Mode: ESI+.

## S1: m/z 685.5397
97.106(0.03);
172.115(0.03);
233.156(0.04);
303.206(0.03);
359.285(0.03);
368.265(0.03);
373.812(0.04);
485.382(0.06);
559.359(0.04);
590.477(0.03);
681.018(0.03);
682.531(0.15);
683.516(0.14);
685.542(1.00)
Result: Not annotated. RT = 844 s

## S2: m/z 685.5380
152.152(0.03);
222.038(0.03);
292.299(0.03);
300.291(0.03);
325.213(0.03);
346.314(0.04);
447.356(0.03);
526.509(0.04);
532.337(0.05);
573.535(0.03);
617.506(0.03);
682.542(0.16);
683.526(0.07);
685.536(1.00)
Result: Unassigned. RT = 845 s

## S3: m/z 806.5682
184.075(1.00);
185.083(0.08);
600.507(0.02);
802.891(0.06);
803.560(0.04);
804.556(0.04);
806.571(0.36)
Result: phosphatidylcholine; PC 38:6; C46H80NO8P; [M+H]+. RT = 846 s.
Fragment ions: 806.571 = C46H81NO8P+ (precursor); 185.083 = C9H13O4+

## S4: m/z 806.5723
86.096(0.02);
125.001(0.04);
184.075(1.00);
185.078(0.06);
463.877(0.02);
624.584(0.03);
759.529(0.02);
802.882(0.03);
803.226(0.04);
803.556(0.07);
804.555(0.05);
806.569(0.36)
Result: Lipid: PC 38:6 (C46H80NO8P, [M+H]+). RT = 850 s.
Fragment ions: 806.569 = C46H81NO8P+ (precursor); 125.001 = C2H6O4P+

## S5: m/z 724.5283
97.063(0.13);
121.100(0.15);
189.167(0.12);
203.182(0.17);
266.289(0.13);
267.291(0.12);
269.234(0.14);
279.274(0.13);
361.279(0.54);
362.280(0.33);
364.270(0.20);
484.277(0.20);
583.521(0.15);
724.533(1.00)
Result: The ion is C41H75NO7P+. Class: Glycerophospholipids. RT = 854 s.
Fragment ions: 724.533 = C41H75NO7P+ (precursor); 583.521 = C36H72O3P+; 362.280 = C19H41NO3P+; 203.182 = C15H23+

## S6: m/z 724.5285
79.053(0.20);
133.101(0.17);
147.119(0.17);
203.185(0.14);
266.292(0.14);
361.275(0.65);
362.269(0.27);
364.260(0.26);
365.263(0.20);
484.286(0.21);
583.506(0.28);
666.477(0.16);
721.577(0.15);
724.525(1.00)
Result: The ion is C41H75NO7P+. Class: Glycerophospholipids. RT = 855 s.
Fragment ions: 724.525 = C41H75NO7P+ (precursor); 484.286 = C25H43NO6P+; 364.260 = C18H39NO4P+; 362.269 = C22H36NO3+; 361.275 = C23H37O3+; 147.119 = C11H15+; 133.101 = C10H13+; 79.053 = C6H7+

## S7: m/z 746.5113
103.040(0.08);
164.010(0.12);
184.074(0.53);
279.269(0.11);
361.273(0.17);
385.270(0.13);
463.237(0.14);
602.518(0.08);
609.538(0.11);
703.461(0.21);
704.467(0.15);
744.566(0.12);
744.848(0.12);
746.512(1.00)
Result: The ion is C41H74NNaO7P+. Class: Glycerophospholipids. This ion alone may not settle the call. RT = 855 s.
Fragment ions: 746.512 = C41H74NNaO7P+ (precursor); 704.467 = C38H68NNaO7P+ (loss of C3H6); 609.538 = C38H74O3P+; 103.040 = C4H7O3+

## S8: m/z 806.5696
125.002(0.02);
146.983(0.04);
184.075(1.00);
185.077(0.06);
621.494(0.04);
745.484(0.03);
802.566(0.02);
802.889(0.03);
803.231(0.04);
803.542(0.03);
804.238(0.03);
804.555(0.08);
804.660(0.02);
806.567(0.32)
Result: C46H81NO8P+; most likely C46H80NO8P as [M+H]+. No structure assigned. Class: Glycerophospholipids. RT = 858 s

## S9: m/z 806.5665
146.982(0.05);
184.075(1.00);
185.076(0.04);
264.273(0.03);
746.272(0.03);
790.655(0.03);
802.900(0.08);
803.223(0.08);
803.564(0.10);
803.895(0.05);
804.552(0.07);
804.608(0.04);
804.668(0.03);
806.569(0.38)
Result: C46H81NO8P+; most likely C46H80NO8P as [M+H]+. No structure assigned. Class: Glycerophospholipids. RT = 858 s

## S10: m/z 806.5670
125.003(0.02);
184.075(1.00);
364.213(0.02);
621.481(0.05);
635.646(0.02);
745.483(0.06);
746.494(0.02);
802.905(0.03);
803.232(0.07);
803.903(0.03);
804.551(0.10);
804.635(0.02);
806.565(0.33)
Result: C46H81NO8P+; most likely C46H80NO8P as [M+H]+. No structure assigned. Class: Glycerophospholipids. RT = 861 s

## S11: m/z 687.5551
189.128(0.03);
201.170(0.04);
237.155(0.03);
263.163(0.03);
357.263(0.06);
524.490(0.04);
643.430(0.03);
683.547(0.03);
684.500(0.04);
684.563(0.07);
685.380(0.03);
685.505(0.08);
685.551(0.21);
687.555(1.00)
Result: Not annotated. RT = 861 s

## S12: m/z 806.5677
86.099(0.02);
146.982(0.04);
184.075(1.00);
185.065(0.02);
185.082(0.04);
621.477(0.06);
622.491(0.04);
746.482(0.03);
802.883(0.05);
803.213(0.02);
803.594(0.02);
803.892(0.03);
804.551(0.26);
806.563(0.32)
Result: C46H81NO8P+; most likely C46H80NO8P as [M+H]+. No structure assigned. Class: Glycerophospholipids. RT = 864 s

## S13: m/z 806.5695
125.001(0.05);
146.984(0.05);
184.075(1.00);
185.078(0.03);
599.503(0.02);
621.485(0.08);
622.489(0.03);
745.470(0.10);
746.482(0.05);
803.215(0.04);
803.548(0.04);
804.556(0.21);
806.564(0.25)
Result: C46H81NO8P+; most likely C46H80NO8P as [M+H]+. No structure assigned. Class: Glycerophospholipids. RT = 865 s.
Fragment ions: 806.564 = C46H81NO8P+ (precursor); 146.984 = C4H4O4P+; 125.001 = C2H6O4P+

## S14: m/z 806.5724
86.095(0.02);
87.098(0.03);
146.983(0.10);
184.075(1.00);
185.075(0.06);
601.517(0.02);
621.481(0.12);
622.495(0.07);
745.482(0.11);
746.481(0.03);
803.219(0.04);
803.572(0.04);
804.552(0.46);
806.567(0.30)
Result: C46H81NO8P+; most likely C46H80NO8P as [M+H]+. No structure assigned. Class: Glycerophospholipids. RT = 867 s

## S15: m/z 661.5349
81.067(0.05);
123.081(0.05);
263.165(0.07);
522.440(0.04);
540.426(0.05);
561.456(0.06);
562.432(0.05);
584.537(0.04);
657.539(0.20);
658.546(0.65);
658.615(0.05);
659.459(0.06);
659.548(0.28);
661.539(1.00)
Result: Unknown. RT = 869 s

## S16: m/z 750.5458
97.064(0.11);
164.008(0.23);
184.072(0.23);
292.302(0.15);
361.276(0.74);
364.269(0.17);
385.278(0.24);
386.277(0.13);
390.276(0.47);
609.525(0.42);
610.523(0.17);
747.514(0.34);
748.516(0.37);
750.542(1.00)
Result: The ion is C43H77NO7P+. Class: Glycerophospholipids. RT = 871 s.
Fragment ions: 750.542 = C43H77NO7P+ (precursor); 390.276 = C20H41NO4P+; 385.278 = C25H37O3+; 361.276 = C23H37O3+; 292.302 = C20H38N+; 184.072 = C5H15NO4P+; 97.064 = C6H9O+

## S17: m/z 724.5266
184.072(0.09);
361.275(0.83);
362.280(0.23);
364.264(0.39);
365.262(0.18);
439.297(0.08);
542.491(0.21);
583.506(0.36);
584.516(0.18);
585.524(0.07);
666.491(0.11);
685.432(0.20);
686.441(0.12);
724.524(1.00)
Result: The ion is C41H75NO7P+. Class: Glycerophospholipids. RT = 873 s.
Fragment ions: 724.524 = C41H75NO7P+ (precursor); 666.491 = C38H69NO6P+ (loss of C3H6O); 584.516 = C35H71NO3P+; 439.297 = C25H44O4P+; 361.275 = C23H37O3+; 184.072 = C5H15NO4P+

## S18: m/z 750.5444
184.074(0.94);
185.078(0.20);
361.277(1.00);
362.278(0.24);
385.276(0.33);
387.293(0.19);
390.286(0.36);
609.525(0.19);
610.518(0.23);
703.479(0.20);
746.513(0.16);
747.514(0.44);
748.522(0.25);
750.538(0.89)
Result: The ion is C43H77NO7P+. Class: Glycerophospholipids. RT = 874 s.
Fragment ions: 750.538 = C43H77NO7P+ (precursor); 387.293 = C25H39O3+; 361.277 = C23H37O3+; 184.074 = C5H15NO4P+

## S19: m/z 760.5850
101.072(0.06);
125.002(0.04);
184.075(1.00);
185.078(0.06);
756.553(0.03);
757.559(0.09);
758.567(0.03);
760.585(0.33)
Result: Fragments are those of a phosphatidylcholine. Mass fits PC 34:1, C42H82NO8P, as [M+H]+. RT = 876 s

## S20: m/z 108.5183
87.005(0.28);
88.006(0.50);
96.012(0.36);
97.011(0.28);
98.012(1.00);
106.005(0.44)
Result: No confident match or formula. RT = 881 s

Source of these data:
Organism: Mus musculus
MS platform: maXis
Preparation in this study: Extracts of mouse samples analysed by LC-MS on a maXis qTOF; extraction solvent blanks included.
Genotype: Cd8a knockout
Model: MUP-uPA
Title: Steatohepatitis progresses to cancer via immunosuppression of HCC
